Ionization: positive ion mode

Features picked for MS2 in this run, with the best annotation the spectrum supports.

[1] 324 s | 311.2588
- high (20-100%): 67.0553 [C5H7+]	79.0551 [C6H7+]	81.0704 [C6H9+]	93.0703 [C7H9+]	95.0859 [C7H11+]	109.1019 [C8H13+]
- mid (5-20%): 69.0714	81.0330 [C5H5O+]	83.0865 [C6H11+]	91.0535 [C7H7+]	96.0895	97.1024 [C7H13+]	107.0862 [C8H11+]	121.1018 [C9H13+]	123.1160 [C9H15+]	135.1174 [C10H15+]	149.1345
- low (0-5%): 111.1148
Annotation: Composition C19H35O3+; not identified further. Estimated probability 1.00.

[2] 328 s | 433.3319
- high (20-100%): 255.2110 [C19H27+]	256.2145	273.2216 [C19H29O+]
- mid (5-20%): 147.1165 [C11H15+]	159.1169 [C12H15+]	161.1323 [C12H17+]	173.1329 [C13H17+]	274.2259	357.2780 [C24H37O2+]	415.3219 [C27H43O3+]	416.3271
- low (0-5%): 107.0875	113.0594	133.1017	145.1013 [C11H13+]	179.0371	187.1485	433.3335 [C27H45O4+ (precursor)]
Annotation: Composition C27H45O4+; not identified further. Estimated probability 1.00.

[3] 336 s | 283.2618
- high (20-100%): 69.0700 [C5H9+]	79.0545 [C6H7+]	81.0700 [C6H9+]	83.0857 [C6H11+]	93.0699 [C7H9+]	95.0853 [C7H11+]	97.0646 [C6H9O+]	97.1010 [C7H13+]	107.0853 [C8H11+]	109.1007 [C8H13+]	111.0801 [C7H11O+]	121.1009 [C9H13+]	125.0956 [C8H13O+]	135.1163 [C10H15+]	139.1110 [C9H15O+]	149.1317 [C11H17+]	153.1264	163.1473
Annotation: Composition C18H35O2+; not identified further. Estimated probability 1.00.

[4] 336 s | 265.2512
- high (20-100%): 69.0697 [C5H9+]	79.0547 [C6H7+]	81.0698 [C6H9+]	83.0862 [C6H11+]	93.0698 [C7H9+]	95.0848 [C7H11+]	97.0642 [C6H9O+]	97.1002 [C7H13+]	107.0850 [C8H11+]	109.1009 [C8H13+]	111.0792	121.1008 [C9H13+]	123.1162 [C9H15+]	135.1160 [C10H15+]	149.1313	163.1477 [C12H19+]	247.2404	265.2515 [C18H33O+ (precursor)]
Annotation: Composition C18H33O+; not identified further. Estimated probability 1.00.

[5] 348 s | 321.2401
- high (20-100%): 79.0550 [C6H7+]	81.0704 [C6H9+]	91.0539 [C7H7+]	93.0705 [C7H9+]	95.0858 [C7H11+]	107.0849 [C8H11+]	109.1011 [C8H13+]	113.0594 [C6H9O2+]	121.1010 [C9H13+]	135.1173 [C10H15+]	321.2403 [C18H34NaO3+ (precursor)]
- mid (5-20%): 95.0495 [C6H7O+]	105.0703 [C8H9+]	119.0864 [C9H11+]	123.1168 [C9H15+]	133.1021 [C10H13+]	147.1160	149.1325 [C11H17+]
Annotation: Composition C18H34NaO3+; not identified further. Estimated probability 0.90.
Chance of each structure for C18H34O3 [M+Na]+: rosaprostol, CCCCCCC1CCC(O)C1CCCCCCC(=O)O 6% | something else 94%

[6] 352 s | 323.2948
- high (20-100%): 79.0550 [C6H7+]	81.0704 [C6H9+]	83.0852 [C6H11+]	87.0436 [C4H7O2+]	91.0554 [C7H7+]	93.0708 [C7H9+]	95.0859 [C7H11+]	97.1011 [C7H13+]	105.0701 [C8H9+]	107.0848 [C8H11+]	109.1013 [C8H13+]	119.0862 [C9H11+]	121.1005 [C9H13+]	123.1169 [C9H15+]	135.1164 [C10H15+]
- mid (5-20%): 67.0552 [C5H7+]	133.1011 [C10H13+]	321.2436
Annotation: Composition C21H39O2+; not identified further. Estimated probability 1.00.

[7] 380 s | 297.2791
- high (20-100%): 95.0860 [C7H11+]	279.2694 [C19H35O+]	297.2790 [C19H37O2+ (precursor)]
- mid (5-20%): 77.0388 [C6H5+]	79.0553 [C6H7+]	81.0708 [C6H9+]	83.0499 [C5H7O+]	87.0445 [C4H7O2+]	91.0545 [C7H7+]	93.0696 [C7H9+]	95.0493 [C6H7O+]	97.0644 [C6H9O+]	105.0698 [C8H9+]	107.0857 [C8H11+]	109.1017 [C8H13+]	121.1014 [C9H13+]	135.1176 [C10H15+]	280.2706
Annotation: Likely formula C19H36O2 ([M+H]+, ion C19H37O2+). Estimated probability 0.74.

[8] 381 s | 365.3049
- high (20-100%): 79.0548 [C6H7+]	81.0700 [C6H9+]	93.0705 [C7H9+]	95.0496 [C6H7O+]	95.0859 [C7H11+]	107.0860 [C8H11+]	109.1011 [C8H13+]	121.1016 [C9H13+]	133.1019 [C10H13+]	135.1160 [C10H15+]	149.1311
- mid (5-20%): 83.0866 [C6H11+]	91.0545 [C7H7+]	96.0533	105.0704 [C8H9+]	119.0843	123.1168 [C9H15+]	147.1154
Annotation: Composition C23H41O3+; not identified further. Estimated probability 1.00.

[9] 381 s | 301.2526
- high (20-100%): 95.0493 [C6H7O+]
- mid (5-20%): 67.0547 [C5H7+]	79.0545 [C6H7+]	81.0340 [C5H5O+]	81.0703 [C6H9+]	91.0547 [C7H7+]	93.0700 [C7H9+]	95.0855 [C7H11+]	96.0531	105.0699 [C8H9+]	107.0501 [C7H7O+]	107.0860 [C8H11+]	109.1010 [C8H13+]	117.0693 [C9H9+]	119.0846 [C9H11+]	121.0644 [C8H9O+]	131.0853 [C10H11+]	147.1165 [C11H15+]
Annotation: Composition C21H33O+; not identified further. Estimated probability 0.99.
Chance of each structure: 2-[(1E,8Z,11Z)-heptadeca-1,8,11-trienyl]furan, CCCCCC=CCC=CCCCCCC=Cc1ccco1 as [M+H]+ 44% | 1,4-Epoxy-16-hydroxyheneicos-1,3,12,14-tetraene, CCCCCC(O)C=CC=CCCCCCCCc1ccco1 as [M+H-H2O]+ 9% | something else 47%

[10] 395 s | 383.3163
- high (20-100%): 67.0546 [C5H7+]	79.0551 [C6H7+]	81.0709 [C6H9+]	91.0554 [C7H7+]	93.0702 [C7H9+]	95.0856 [C7H11+]	105.0698 [C8H9+]	107.0859 [C8H11+]	109.1014 [C8H13+]	119.0856 [C9H11+]	121.1016 [C9H13+]	133.1017 [C10H13+]	135.1167 [C10H15+]	147.1176 [C11H15+]	161.1325 [C12H17+]	175.1487 [C13H19+]
- mid (5-20%): 83.0860 [C6H11+]	123.1162 [C9H15+]
Annotation: Likely formula C23H42O4 ([M+H]+, ion C23H43O4+). Estimated probability 0.91.
Chance of each structure for C23H42O4 [M+H]+: 2,4-dihydroxyhenicosa-12,15-dienyl acetate, CCCCCC=CCC=CCCCCCCCC(O)CC(O)COC(C)=O 37% | something else 63%

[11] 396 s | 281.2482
- high (20-100%): 69.0708 [C5H9+]	81.0701 [C6H9+]	83.0864 [C6H11+]	91.0548 [C7H7+]	93.0706 [C7H9+]	95.0860 [C7H11+]	97.1014 [C7H13+]	105.0702 [C8H9+]	107.0858 [C8H11+]	109.1018 [C8H13+]	119.0853 [C9H11+]	121.1016 [C9H13+]	123.1178 [C9H15+]	133.1010 [C10H13+]	135.1167 [C10H15+]	147.1179 [C11H15+]	149.1333 [C11H17+]	161.1327
Annotation: Composition C18H33O2+; not identified further. Estimated probability 1.00.

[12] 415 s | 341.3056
- high (20-100%): 81.0705 [C6H9+]	95.0858 [C7H11+]	109.1017 [C8H13+]
- mid (5-20%): 67.0541 [C5H7+]	69.0709 [C5H9+]	83.0856 [C6H11+]	96.0902	97.1014 [C7H13+]	107.0852 [C8H11+]	111.1170 [C8H15+]	123.1154	295.1937	331.2248
- low (0-5%): 281.2873
Annotation: Composition C21H41O3+; not identified further. Estimated probability 1.00.
Chance of each structure for C21H40O3 [M+H]+: (2-heptadec-8-enyl-1,3-dioxolan-4-yl)methanol, CCCCCCCCC=CCCCCCCCC1OCC(CO)O1 13% | something else 87%

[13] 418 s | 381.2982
- high (20-100%): 95.0493 [C6H7O+]	113.0602 [C6H9O2+]	381.2959 [C21H42NaO4+ (precursor)]
- mid (5-20%): 79.0553 [C6H7+]	81.0703 [C6H9+]	83.0865 [C6H11+]	87.0454	95.0857 [C7H11+]	109.1023 [C8H13+]	119.0865 [C9H11+]	121.0998	131.0853 [C10H11+]	159.1196	285.2573	313.2023	321.2769 [C19H38NaO2+]	331.2113	379.2773
Annotation: Likely formula C21H42O4 ([M+Na]+, ion C21H42NaO4+). Another ion of the same compound would help confirm this. Estimated probability 0.93.

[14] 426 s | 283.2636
- high (20-100%): 69.0709 [C5H9+]	79.0542 [C6H7+]	81.0705 [C6H9+]	83.0862 [C6H11+]	93.0700 [C7H9+]	95.0858 [C7H11+]	97.0658 [C6H9O+]	97.1018 [C7H13+]	107.0858 [C8H11+]	109.1016 [C8H13+]	111.0798 [C7H11O+]	121.1013 [C9H13+]	125.0953 [C8H13O+]	135.1169 [C10H15+]	139.1116 [C9H15O+]	149.1324 [C11H17+]	163.1489
- mid (5-20%): 177.1631
Annotation: Composition C18H35O2+; not identified further. Estimated probability 1.00.

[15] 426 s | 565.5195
- high (20-100%): 121.1012 [C9H13+]	135.1169 [C10H15+]	149.1325 [C11H17+]	247.2422 [C18H31+]	265.2528 [C18H33O+]	266.2566
- mid (5-20%): 83.0858 [C6H11+]	95.0860 [C7H11+]	97.1014 [C7H13+]	109.1012 [C8H13+]	125.0960 [C8H13O+]	139.1119 [C9H15O+]	153.1276 [C10H17O+]	163.1483 [C12H19+]	167.1428 [C11H19O+]	177.1639 [C13H21+]	248.2463	529.4985 [C36H65O2+]
Annotation: Composition C36H69O4+; not identified further. Estimated probability 1.00.

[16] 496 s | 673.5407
- high (20-100%): 357.2794 [C24H37O2+]	358.2820
- mid (5-20%): 149.1324 [C11H17+]	161.1318 [C12H17+]	215.1809 [C16H23+]	245.2270 [C18H29+]	247.1678	261.1856 [C17H25O2+]	263.2361 [C18H31O+]	311.2744	339.2685 [C24H35O+]
- low (0-5%): 135.1171	147.1178 [C11H15+]	163.1487 [C12H19+]	189.1642 [C14H21+]	221.1534 [C14H21O2+]	275.2013 [C18H27O2+]	355.2664 [C24H35O2+]
Annotation: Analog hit: *OC1CCC2(C)C(C1)CC(O)C1C2CC(O)C2(C)C(C(C)CCC(=O)O)CCC12 with * = one 18:2 acyl chain | [M+H]+ | delta +2.0157 | +H2. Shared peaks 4, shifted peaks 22. That gives C42H72O6 ([M+H]+). Probably two more hydrogens (a reduced form); the site is not known. The link is tentative.

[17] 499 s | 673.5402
- high (20-100%): 309.2579 [C23H33+]	337.2526 [C24H33O+]	355.2634 [C24H35O2+]	356.2669
- mid (5-20%): 149.1328 [C11H17+]	215.1794 [C16H23+]	227.1434 [C16H19O+]	245.1535 [C16H21O2+]	310.2614	319.2421 [C24H31+]	338.2567	357.2769	373.2742 [C24H37O3+]
- low (0-5%): 125.0959 [C8H13O+]	145.1021 [C11H13+]	163.1487	259.1695	265.2525 [C18H33O+]
Annotation: Likely formula C42H72O6 ([M+H]+, ion C42H73O6+). Class: Steroids and steroid derivatives. Estimated probability 0.96.
Chance of each structure for C42H72O6 [M+H]+: CCCCCCC(O)CCCCCCCCCCC(=O)OC1CCC2(C)C(CCC3C2CC(=O)C2(C)C(C(C)CCC(=O)O)CCC32)C1 (in silico) 9% | CCCCCCCCC=CCCCCCCCC(=O)OC1CCC2(C)C(C1)CC(O)C1C2CC(O)C2(C)C(C(C)CCC(=O)O)CCC12 7% | something else 84%

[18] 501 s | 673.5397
- high (20-100%): 309.2580 [C23H33+]	337.2534 [C24H33O+]	355.2633 [C24H35O2+]	356.2666	357.2769
- mid (5-20%): 145.1015 [C11H13+]	149.1327 [C11H17+]	161.1335 [C12H17+]	163.1479 [C12H19+]	215.1799 [C16H23+]	227.1423 [C16H19O+]	245.1534 [C16H21O2+]	310.2610	319.2426 [C24H31+]	338.2565	358.2802	373.2719 [C24H37O3+]
- low (0-5%): 265.2538 [C18H33O+]
Annotation: Likely formula C42H72O6 ([M+H]+, ion C42H73O6+). Estimated probability 0.96.
Chance of each structure for C42H72O6 [M+H]+: CCCCCCC(O)CCCCCCCCCCC(=O)OC1CCC2(C)C(CCC3C2CC(=O)C2(C)C(C(C)CCC(=O)O)CCC32)C1 (in silico) 9% | CCCCCCCCC=CCCCCCCCC(=O)OC1CCC2(C)C(C1)CC(O)C1C2CC(O)C2(C)C(C(C)CCC(=O)O)CCC12 7% | something else 84%

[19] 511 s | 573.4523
- high (20-100%): 145.1024 [C11H13+]	149.1317 [C11H17+]	245.1562	309.2582 [C23H33+]	310.2601	337.2535	355.2652 [C24H35O2+]	356.2667
- mid (5-20%): 147.1153	199.1482 [C15H19+]	201.1633 [C15H21+]	215.1808 [C16H23+]	227.1430 [C16H19O+]	229.1614	259.1690 [C17H23O2+]	319.2411	334.2457	338.2582
Annotation: Likely formula C36H60O5 ([M+H]+, ion C36H61O5+). Class: Steroids and steroid derivatives. Estimated probability 0.91.
Chance of each structure for C36H60O5 [M+H]+: CCCCCCCCCCCC(=O)OC1CCC2(C)C(CCC3C2CC(=O)C2(C)C(C(C)CCC(=O)O)CCC32)C1 (in silico) 9% | CCCCCCCCCCCC(=O)OC(=O)CCC(C)C1CCC2C3CCC4CC(O)CCC4(C)C3CC(=O)C12C (in silico) 4% | something else 87%

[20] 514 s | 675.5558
- high (20-100%): 357.2788 [C24H37O2+]	358.2805
- mid (5-20%): 135.1175 [C10H15+]	147.1164 [C11H15+]	149.1323 [C11H17+]	163.1485 [C12H19+]	247.1699 [C16H23O2+]	247.2456	261.1848 [C17H25O2+]	265.2548 [C18H33O+]	283.2649 [C18H35O2+]	321.2563 [C24H33+]	339.2690 [C24H35O+]
- low (0-5%): 109.1020 [C8H13+]	121.1008 [C9H13+]	123.1194	215.1792 [C16H23+]	340.2716
Annotation: Composition C42H75O6+; not identified further. Estimated probability 0.90.

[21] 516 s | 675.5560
- high (20-100%): 357.2791 [C24H37O2+]	358.2823
- mid (5-20%): 135.1174 [C10H15+]	149.1326 [C11H17+]	215.1801 [C16H23+]	247.1696 [C16H23O2+]	247.2423 [C18H31+]	261.1849 [C17H25O2+]	265.2530 [C18H33O+]	275.2014 [C18H27O2+]	283.2629 [C18H35O2+]	311.2732 [C23H35+]	339.2688 [C24H35O+]
- low (0-5%): 161.1330 [C12H17+]	163.1486 [C12H19+]	175.1485 [C13H19+]	221.1548 [C14H21O2+]	321.2583 [C24H33+]
Annotation: Composition C42H75O6+; not identified further. Estimated probability 0.90.

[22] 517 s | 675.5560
- high (20-100%): 357.2792 [C24H37O2+]	358.2823
- mid (5-20%): 135.1173 [C10H15+]	149.1326 [C11H17+]	163.1483 [C12H19+]	215.1799 [C16H23+]	247.1698 [C16H23O2+]	261.1853 [C17H25O2+]	265.2528 [C18H33O+]	275.2007 [C18H27O2+]	283.2635 [C18H35O2+]	311.2739 [C23H35+]	321.2585 [C24H33+]	339.2686 [C24H35O+]
- low (0-5%): 147.1172 [C11H15+]	161.1326 [C12H17+]	221.1538 [C14H21O2+]	247.2426 [C18H31+]
Annotation: Composition C42H75O6+; not identified further. Estimated probability 0.90.

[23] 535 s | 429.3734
- high (20-100%): 165.0911 [C10H13O2+]
- mid (5-20%): 137.0969 [C9H13O+]	149.0967 [C10H13O+]	163.1125 [C11H15O+]	166.0948	167.0703	177.0912 [C11H13O2+]	191.1065 [C12H15O2+]	205.1226 [C13H17O2+]	219.1376 [C14H19O2+]	429.3719 [C29H49O2+ (precursor)]
- low (0-5%): 151.0753	175.1103	177.1288	187.1112	189.1255	201.1280	233.1555
Annotation: Composition C29H49O2+; not identified further. Estimated probability 0.99.

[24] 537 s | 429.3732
- high (20-100%): 165.0911 [C10H13O2+]
- mid (5-20%): 137.0961 [C9H13O+]	149.0962 [C10H13O+]	163.1120 [C11H15O+]	166.0945	177.0915 [C11H13O2+]	191.1067 [C12H15O2+]	205.1228 [C13H17O2+]	219.1378 [C14H19O2+]	429.3730 [C29H49O2+ (precursor)]
- low (0-5%): 109.1019	135.0805	175.1124 [C12H15O+]	177.1281	187.1123 [C13H15O+]	201.1271	233.1545 [C15H21O2+]	247.1684
Annotation: Composition C29H49O2+; not identified further. Class: Prenol lipids. Estimated probability 0.99.

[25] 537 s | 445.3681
- high (20-100%): 139.0762 [C8H11O2+]	165.0903 [C10H13O2+]	428.3646 [C29H48O2+•]
- mid (5-20%): 93.0690 [C7H9+]	97.1009 [C7H13+]	121.1032	149.0958 [C10H13O+]	149.1304	151.0789	163.1143	164.0829 [C10H12O2+•]	165.0515	189.1267 [C13H17O+]	203.1060 [C13H15O2+]	205.1241 [C13H17O2+]	231.1380 [C15H19O2+]	429.3696	443.3372
Annotation: Composition C29H49O3+; not identified further. Estimated probability 0.95.
Chance of each structure for C29H48O3 [M+H]+: Cc1c(C)c2c(c(C)c1O)CC(=O)C(C)(CCCC(C)CCCC(C)CCCC(C)C)O2 10% | Cc1c(C)c2c(c(C=O)c1O)CCC(C)(CCCC(C)CCCC(C)CCCC(C)C)O2 9% | Cc1c(O)c(C=O)c(C)c2c1CCC(C)(CCCC(C)CCCC(C)CCCC(C)C)O2 5% | something else 76%

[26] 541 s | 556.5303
- high (20-100%): 252.2691 [C17H34N+]	270.2794 [C17H36NO+]	520.5106 [C34H66NO2+]	538.5177 [C34H68NO3+]	539.5251
- mid (5-20%): 142.9391	165.0882	240.2741	268.2636 [C17H34NO+]	271.2806	282.2783 [C18H36NO+]	288.2907 [C17H38NO2+]	312.2919 [C19H38NO2+]	502.5006 [C34H64NO+]	521.5110	540.5214	556.5221
- low (0-5%): 553.6347
Annotation: Likely formula C34H69NO4 ([M+H]+, ion C34H70NO4+). Estimated probability 0.98.

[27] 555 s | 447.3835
- high (20-100%): 135.0805 [C9H11O+]	163.0754 [C10H11O2+]	165.0911 [C10H13O2+]
- mid (5-20%): 107.0863 [C8H11+]	139.0752 [C8H11O2+]	164.0816	166.0936	181.0859 [C10H13O3+]	191.1068 [C12H15O2+]	205.1220 [C13H17O2+]	429.3727 [C29H49O2+]
- low (0-5%): 136.0848	137.0959	149.0959	153.0916 [C9H13O2+]	177.0900	430.3727	447.3835 [C29H51O3+ (precursor)]
Annotation: Composition C29H51O3+; not identified further. Estimated probability 1.00.

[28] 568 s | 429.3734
- high (20-100%): 165.0912 [C10H13O2+]
- mid (5-20%): 137.0964 [C9H13O+]	149.0962 [C10H13O+]	163.1116 [C11H15O+]	164.0836	166.0944	177.0910 [C11H13O2+]	191.1071 [C12H15O2+]	205.1225 [C13H17O2+]	219.1380 [C14H19O2+]	429.3735 [C29H49O2+ (precursor)]
- low (0-5%): 135.0806	175.1112 [C12H15O+]	177.1272	187.1119	201.1265	206.1254	233.1521
Annotation: Composition C29H49O2+; not identified further. Class: Prenol lipids. Estimated probability 0.99.

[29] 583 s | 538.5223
- high (20-100%): 264.2683 [C18H34N+]	265.2719	282.2793 [C18H36NO+]
- mid (5-20%): 252.2700 [C17H34N+]	281.2958	283.2813	299.3063	363.7889	381.7983
- low (0-5%): 236.2391 [C16H30N+]	254.2481	284.2908	285.0096	318.7927	355.0710	408.7878	453.7855	520.5208
Annotation: Lipid: Cer 18:1;O2/16:0 (C34H67NO3, [M+H]+). Double-bond positions are not determined.
